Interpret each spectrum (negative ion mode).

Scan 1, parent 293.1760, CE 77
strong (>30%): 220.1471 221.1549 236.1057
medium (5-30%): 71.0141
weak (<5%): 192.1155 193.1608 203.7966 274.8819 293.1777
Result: Unknown. RT 4.3 min.

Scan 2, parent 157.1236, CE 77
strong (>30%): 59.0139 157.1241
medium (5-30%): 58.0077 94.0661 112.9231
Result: Likely formula C9H18O2 ([M-H]-, ion C9H17O2-). RT 4.3 min.
Peak assignments: 59.0139 = C2H3O2-; 157.1241 = C9H17O2- (precursor)

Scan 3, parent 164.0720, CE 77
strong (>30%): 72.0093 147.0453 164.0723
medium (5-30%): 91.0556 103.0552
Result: C9H11NO2, seen as [M-H]-; assigned to Phenylalanine, NC(Cc1ccccc1)C(=O)O. RT 4.3 min.
Candidates for C9H11NO2 [M-H]-, with the chance of each: Phenylalanine, NC(Cc1ccccc1)C(=O)O, p=97%; none of these, p=3%
Peak assignments: 72.0093 = C2H2NO2-; 91.0556 = C7H7- (*Cc1ccccc1); 103.0552 = C8H7-; 147.0453 = C9H7O2-; 164.0723 = C9H10NO2- (precursor)

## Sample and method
Organism: Escherichia coli
MS platform: Thermo Orbitrap Exploris 240
Time: 0 h
Material: bacterial cell pellet
Strain: clinical isolate
Treatment: untreated growth control
Study: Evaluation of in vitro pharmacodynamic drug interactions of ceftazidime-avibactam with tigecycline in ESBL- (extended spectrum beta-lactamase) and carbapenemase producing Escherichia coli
